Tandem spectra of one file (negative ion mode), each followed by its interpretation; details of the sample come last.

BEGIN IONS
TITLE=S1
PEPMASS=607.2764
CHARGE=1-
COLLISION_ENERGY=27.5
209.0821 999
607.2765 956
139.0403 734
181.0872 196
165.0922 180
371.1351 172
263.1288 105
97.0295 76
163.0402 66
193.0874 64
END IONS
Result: C31H43O12-; most likely C31H44O12 as [M-H]-. No structure assigned. Estimated probability 0.97.

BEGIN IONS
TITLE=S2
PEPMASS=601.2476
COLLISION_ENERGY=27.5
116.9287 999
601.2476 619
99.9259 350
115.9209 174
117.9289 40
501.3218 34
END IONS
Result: No annotation.

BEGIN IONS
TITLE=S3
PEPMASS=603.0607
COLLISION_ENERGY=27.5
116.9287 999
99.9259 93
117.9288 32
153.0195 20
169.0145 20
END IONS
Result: No annotation.

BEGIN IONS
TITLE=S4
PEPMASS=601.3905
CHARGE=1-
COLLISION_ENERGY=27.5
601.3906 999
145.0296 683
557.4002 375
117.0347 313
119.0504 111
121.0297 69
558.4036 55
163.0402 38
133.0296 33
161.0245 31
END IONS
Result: C39H53O5-; most likely C39H54O5 as [M-H]-. No structure assigned. Estimated probability 0.96.
Structure candidates for C39H54O5 [M-H]-, most likely first: C=C(C)C1CCC2(C(=O)O)CCC3(C)C(CCC4C5(C)CCC(OC(=O)C=Cc6ccc(O)cc6)C(C)(C)C5CCC43C)C12, p=0.05 | CC1(C)CCC2(C(=O)O)CC=C3C(C)(CCC4C3(C)CCC3C(C)(C)C(OC(=O)C=Cc5ccc(O)cc5)CCC43C)C2C1, p=0.04 | 3-(p-coumaroyl)ursolic acid, CC1CCC2(C(=O)O)CCC3(C)C(=CCC4C5(C)CCC(OC(=O)C=Cc6ccc(O)cc6)C(C)(C)C5CCC43C)C2C1C, p=0.03 | none of these, p=0.88

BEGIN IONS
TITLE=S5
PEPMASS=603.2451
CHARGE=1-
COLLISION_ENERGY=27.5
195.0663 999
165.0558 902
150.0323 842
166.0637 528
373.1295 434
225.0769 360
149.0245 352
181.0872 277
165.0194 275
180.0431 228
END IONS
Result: C31H39O12-; most likely C31H40O12 as [M-H]-. No structure assigned. Estimated probability 0.98.
Structure candidates for C31H40O12 [M-H]-, most likely first: COc1cc(C(O)C(CO)Oc2ccc(C(O)C(CO)Oc3c(OC)cc(CCCO)cc3OC)cc2OC)ccc1O, p=0.18 | COc1cc(C(O)C(CO)Oc2c(OC)cc(C(O)C(CO)Oc3ccc(CCCO)cc3OC)cc2OC)ccc1O (in silico), p=0.11 | none of these, p=0.71

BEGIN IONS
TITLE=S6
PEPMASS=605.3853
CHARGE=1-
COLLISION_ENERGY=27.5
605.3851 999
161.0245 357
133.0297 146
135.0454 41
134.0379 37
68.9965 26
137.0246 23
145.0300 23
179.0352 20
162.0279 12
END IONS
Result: C38H53O6-; most likely C38H54O6 as [M-H]-. No structure assigned. Class: Steroids and steroid derivatives. Estimated probability 0.98.

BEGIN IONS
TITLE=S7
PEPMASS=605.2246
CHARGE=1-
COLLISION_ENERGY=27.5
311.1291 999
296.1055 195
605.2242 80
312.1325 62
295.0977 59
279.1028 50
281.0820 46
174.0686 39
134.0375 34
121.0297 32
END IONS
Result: C30H37O13-; most likely C30H38O13 as [M-H]-. No structure assigned. Estimated probability 0.96.

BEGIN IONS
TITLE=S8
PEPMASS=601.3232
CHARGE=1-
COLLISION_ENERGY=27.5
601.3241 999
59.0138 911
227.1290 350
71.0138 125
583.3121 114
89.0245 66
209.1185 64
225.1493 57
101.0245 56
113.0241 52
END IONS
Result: The ion is C30H49O12-. Estimated probability 0.97.

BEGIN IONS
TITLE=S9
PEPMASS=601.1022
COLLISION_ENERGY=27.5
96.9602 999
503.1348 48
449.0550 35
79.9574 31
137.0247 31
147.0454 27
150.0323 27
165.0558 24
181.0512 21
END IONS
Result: No confident match or formula.

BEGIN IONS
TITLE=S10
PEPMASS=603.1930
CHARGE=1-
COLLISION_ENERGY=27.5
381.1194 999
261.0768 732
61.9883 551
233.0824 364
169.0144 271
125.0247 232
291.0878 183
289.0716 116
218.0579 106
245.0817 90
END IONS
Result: The ion is C26H35O16-. Estimated probability 0.98.

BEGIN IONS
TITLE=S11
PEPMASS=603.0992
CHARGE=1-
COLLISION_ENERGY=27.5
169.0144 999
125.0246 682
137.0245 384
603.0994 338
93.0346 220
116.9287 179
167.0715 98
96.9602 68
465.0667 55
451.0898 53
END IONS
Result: C27H23O16-; most likely C27H24O16 as [M-H]-. No structure assigned. Estimated probability 0.98.
Structure candidates for C27H24O16 [M-H]-, most likely first: O=C(OCC1OC(OC(=O)c2cc(O)c(O)c(O)c2)C(OC(=O)c2cc(O)c(O)c(O)c2)C(O)C1O)c1ccc(O)cc1 (in silico), p=0.08 | O=C(OCC1OC(OC(=O)c2cc(O)c(O)c(O)c2)C(OC(=O)c2ccc(O)cc2)C(O)C1O)c1cc(O)c(O)c(O)c1 (in silico), p=0.06 | none of these, p=0.86

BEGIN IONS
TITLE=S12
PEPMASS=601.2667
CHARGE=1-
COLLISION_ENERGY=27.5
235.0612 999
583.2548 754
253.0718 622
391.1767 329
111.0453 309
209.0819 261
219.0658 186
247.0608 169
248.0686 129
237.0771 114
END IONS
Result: The ion is C32H41O11-. Estimated probability 0.97.

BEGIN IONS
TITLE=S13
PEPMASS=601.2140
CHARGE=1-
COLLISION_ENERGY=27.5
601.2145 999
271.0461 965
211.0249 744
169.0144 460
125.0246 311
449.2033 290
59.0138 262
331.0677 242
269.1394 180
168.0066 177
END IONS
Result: The ion is C27H37O15-. Estimated probability 1.00.

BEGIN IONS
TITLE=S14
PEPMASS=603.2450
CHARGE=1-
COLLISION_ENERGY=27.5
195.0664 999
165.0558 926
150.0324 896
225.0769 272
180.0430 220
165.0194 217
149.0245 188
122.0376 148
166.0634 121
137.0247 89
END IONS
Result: C31H39O12-; most likely C31H40O12 as [M-H]-. No structure assigned. Estimated probability 0.98.
Structure candidates for C31H40O12 [M-H]-, most likely first: COc1cc(C(O)C(CO)Oc2ccc(C(O)C(CO)Oc3c(OC)cc(CCCO)cc3OC)cc2OC)ccc1O, p=0.18 | COc1cc(C(O)C(CO)Oc2c(OC)cc(C(O)C(CO)Oc3ccc(CCCO)cc3OC)cc2OC)ccc1O (in silico), p=0.11 | none of these, p=0.71

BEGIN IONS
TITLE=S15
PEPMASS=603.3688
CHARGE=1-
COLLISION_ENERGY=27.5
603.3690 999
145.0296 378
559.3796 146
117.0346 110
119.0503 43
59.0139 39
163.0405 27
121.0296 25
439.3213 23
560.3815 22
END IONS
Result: C38H51O6-; most likely C38H52O6 as [M-H]-. No structure assigned. Estimated probability 0.99.
Structure candidates for C38H52O6 [M-H]-, most likely first: CC1CCC2(COC(=O)C=Cc3ccc(O)cc3)CCC3(C(=O)O)C(=CCC4C3CCC3C(C)(C)C(O)CCC43C)C2C1C, p=0.07 | CC1CC(C(=O)O)C2CCC3C(=CCC4C3(C)CCC3C(C)(C)C(OC(=O)C=Cc5ccc(O)cc5)C(O)CC34C)C2C1C, p=0.06 | CC1CCC2(C(=O)O)CCC3(OC(=O)C=Cc4ccc(O)cc4)C(=CCC4C5(C)CCC(O)C(C)(C)C5CCC43C)C2C1C, p=0.06 | CC1(C)CCC2(C(=O)O)CCC3C(=CCC4C3(C)CCC3C(C)(C)C(OC(=O)C=Cc5ccc(O)cc5)C(O)CC34C)C2C1, p=0.06 | CC1CCC2(C(=O)O)CCC3C(=CCC4C3(C)CCC3C(C)(C)C(OC(=O)C=Cc5ccc(O)cc5)C(O)CC34C)C2C1C, p=0.04 | none of these, p=0.71

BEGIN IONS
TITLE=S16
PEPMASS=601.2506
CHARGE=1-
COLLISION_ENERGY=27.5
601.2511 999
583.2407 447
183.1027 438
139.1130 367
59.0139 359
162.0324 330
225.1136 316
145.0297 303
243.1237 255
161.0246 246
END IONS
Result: The ion is C28H41O14-. Estimated probability 0.98.

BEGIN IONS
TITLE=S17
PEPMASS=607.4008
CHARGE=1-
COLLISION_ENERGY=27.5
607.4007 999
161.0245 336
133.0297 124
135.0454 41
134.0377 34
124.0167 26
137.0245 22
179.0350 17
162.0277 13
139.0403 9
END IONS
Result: C38H55O6-; most likely C38H56O6 as [M-H]-. No structure assigned. Estimated probability 0.98.

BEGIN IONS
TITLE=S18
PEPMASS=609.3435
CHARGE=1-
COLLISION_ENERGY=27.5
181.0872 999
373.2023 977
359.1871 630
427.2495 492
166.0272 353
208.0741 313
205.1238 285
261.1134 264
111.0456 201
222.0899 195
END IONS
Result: C36H49O8-; most likely C36H50O8 as [M-H]-. No structure assigned. Estimated probability 0.94.

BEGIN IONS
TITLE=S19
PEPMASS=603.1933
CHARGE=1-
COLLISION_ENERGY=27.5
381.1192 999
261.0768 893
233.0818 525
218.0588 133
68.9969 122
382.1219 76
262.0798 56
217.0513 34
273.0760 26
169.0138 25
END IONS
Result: C26H35O16-; most likely C24H32O14 as [M+CH3COO]-. No structure assigned. Estimated probability 0.91.

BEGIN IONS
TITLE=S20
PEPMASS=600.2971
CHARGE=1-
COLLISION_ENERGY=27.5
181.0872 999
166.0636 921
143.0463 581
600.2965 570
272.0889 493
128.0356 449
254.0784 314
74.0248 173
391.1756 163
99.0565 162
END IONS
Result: C28H46N3O9S-; most likely C28H47N3O9S as [M-H]-. No structure assigned. Class: Carboxylic acids and derivatives. Estimated probability 0.92.

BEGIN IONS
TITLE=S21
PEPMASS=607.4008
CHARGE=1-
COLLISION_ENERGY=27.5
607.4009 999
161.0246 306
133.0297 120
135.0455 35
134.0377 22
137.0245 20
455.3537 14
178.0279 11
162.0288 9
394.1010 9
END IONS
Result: C38H55O6-; most likely C38H56O6 as [M-H]-. No structure assigned. Estimated probability 0.98.

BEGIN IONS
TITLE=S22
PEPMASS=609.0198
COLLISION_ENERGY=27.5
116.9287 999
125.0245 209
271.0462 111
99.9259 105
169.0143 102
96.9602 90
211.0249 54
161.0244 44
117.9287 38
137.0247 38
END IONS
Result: Not annotated.

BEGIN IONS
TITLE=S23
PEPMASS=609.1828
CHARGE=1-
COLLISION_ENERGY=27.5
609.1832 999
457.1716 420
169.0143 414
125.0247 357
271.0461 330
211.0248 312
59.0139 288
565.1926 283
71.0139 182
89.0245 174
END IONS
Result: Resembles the [M-H]- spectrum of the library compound (CCCCC(OC1OC(COC(=O)c2cc(O)c(O)c(O)c2)C(O)C(OC(=O)c2cc(O)c(O)c(O)c2)C1O)C(C)CC(=O)O, m/z 639.1931); the precursor differs by -CH2O. (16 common, 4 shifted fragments) Ion C28H33O15-, neutral C28H34O15. The scaffold is a hypothesis.

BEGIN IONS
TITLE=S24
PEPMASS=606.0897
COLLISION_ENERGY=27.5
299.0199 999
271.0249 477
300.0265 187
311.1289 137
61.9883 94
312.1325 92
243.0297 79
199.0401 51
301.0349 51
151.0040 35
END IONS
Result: Not annotated.

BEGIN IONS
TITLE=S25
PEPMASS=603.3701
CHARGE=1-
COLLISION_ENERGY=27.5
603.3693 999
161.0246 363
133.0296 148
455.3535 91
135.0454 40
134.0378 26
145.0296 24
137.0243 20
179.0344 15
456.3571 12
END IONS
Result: C38H51O6-; most likely C38H52O6 as [M-H]-. No structure assigned. Estimated probability 0.99.
Structure candidates for C38H52O6 [M-H]-, most likely first: C=C(C)C1CCC2C3CCC4C5(C)CCC(O)C(=C)C5C(O)C(OC(=O)C=Cc5ccc(O)c(O)c5)C4(C)C3(C)CCC12C, p=0.09 | C=C(C)C1CCC2(C(=O)O)CCC3(C)C(CCC4C5(C)CC(OC(=O)C=Cc6ccc(O)c(O)c6)C(C)(C)C5CCC43C)C12 (in silico), p=0.07 | CC1(C(=O)O)CCC2CCC3(C)C(=CCC4C5(C)CCC(OC(=O)C=Cc6ccc(O)c(O)c6)C(C)(C)C5CCC43C)C2C1, p=0.05 | none of these, p=0.79

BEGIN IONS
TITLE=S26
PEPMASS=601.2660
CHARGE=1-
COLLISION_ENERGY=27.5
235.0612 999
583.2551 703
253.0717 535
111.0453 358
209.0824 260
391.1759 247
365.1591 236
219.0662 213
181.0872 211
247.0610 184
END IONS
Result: The ion is C32H41O11-. Estimated probability 0.97.

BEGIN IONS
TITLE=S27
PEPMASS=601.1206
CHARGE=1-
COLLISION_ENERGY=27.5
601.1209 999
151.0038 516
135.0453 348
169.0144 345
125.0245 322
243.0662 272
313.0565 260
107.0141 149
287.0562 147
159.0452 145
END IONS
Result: The ion is C28H25O15-. Estimated probability 1.00.

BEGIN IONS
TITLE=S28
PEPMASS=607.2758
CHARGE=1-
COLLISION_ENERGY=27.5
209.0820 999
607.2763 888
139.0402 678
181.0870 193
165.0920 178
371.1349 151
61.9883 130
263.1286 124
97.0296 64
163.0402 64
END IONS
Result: The ion is C31H43O12-. Estimated probability 0.97.

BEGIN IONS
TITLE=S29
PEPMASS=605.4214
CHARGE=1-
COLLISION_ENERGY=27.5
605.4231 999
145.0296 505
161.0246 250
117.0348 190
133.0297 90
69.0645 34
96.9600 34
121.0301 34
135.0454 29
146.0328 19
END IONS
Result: C39H57O5-; most likely C39H58O5 as [M-H]-. No structure assigned. Estimated probability 0.94.

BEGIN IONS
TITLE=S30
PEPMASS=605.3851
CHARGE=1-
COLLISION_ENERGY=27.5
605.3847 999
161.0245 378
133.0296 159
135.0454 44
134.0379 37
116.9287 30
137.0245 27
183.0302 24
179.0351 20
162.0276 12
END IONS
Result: C38H53O6-; most likely C38H54O6 as [M-H]-. No structure assigned. Estimated probability 0.98.

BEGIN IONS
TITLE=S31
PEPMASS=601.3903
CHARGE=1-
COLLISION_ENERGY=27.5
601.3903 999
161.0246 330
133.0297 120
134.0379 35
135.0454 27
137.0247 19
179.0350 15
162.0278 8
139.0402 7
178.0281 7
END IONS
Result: C39H53O5-; most likely C39H54O5 as [M-H]-. No structure assigned. Estimated probability 0.99.

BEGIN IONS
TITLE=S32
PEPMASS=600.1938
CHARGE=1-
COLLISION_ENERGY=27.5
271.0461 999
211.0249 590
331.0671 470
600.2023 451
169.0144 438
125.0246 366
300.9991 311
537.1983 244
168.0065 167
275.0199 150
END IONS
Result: Best ion formula, uncertain: C26H34NO15-. Estimated probability 0.64.

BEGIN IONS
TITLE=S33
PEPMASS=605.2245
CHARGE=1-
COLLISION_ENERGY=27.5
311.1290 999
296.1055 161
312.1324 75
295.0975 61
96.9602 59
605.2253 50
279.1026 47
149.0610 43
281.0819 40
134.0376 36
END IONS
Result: C30H37O13-; most likely C30H38O13 as [M-H]-. No structure assigned. Estimated probability 0.96.

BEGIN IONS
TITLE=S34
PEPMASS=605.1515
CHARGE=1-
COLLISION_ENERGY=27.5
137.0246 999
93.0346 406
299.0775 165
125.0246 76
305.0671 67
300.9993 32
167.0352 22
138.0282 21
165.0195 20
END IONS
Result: C28H29O15-; most likely C28H30O15 as [M-H]-. No structure assigned. Estimated probability 0.71.

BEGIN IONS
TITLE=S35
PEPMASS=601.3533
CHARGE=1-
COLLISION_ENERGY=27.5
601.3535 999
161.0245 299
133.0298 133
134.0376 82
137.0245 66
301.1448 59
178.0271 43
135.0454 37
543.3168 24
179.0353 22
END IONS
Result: C38H49O6-; most likely C38H50O6 as [M-H]-. No structure assigned. Estimated probability 0.97.

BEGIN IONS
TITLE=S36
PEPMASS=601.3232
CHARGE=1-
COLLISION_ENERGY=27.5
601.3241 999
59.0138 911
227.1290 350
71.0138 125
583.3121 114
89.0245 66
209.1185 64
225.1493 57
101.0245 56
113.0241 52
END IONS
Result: The ion is C30H49O12-. Estimated probability 0.97.

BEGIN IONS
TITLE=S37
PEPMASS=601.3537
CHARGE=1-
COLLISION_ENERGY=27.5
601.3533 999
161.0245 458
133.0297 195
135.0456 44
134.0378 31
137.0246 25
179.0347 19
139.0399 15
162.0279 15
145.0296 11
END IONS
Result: C38H49O6-; most likely C38H50O6 as [M-H]-. No structure assigned. Estimated probability 0.98.

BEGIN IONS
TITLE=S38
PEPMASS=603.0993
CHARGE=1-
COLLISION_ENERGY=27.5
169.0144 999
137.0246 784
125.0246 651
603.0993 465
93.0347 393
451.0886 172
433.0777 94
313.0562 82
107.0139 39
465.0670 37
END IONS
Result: C27H23O16-; most likely C27H24O16 as [M-H]-. No structure assigned. Estimated probability 0.99.
Structure candidates for C27H24O16 [M-H]-, most likely first: O=C(OCC1OC(OC(=O)c2cc(O)c(O)c(O)c2)C(OC(=O)c2cc(O)c(O)c(O)c2)C(O)C1O)c1ccc(O)cc1 (in silico), p=0.08 | O=C(OCC1OC(OC(=O)c2cc(O)c(O)c(O)c2)C(OC(=O)c2ccc(O)cc2)C(O)C1O)c1cc(O)c(O)c(O)c1 (in silico), p=0.06 | none of these, p=0.86

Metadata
Study organism: Callistemon rigidus
Mass spectrometer: Q Exactive
Project: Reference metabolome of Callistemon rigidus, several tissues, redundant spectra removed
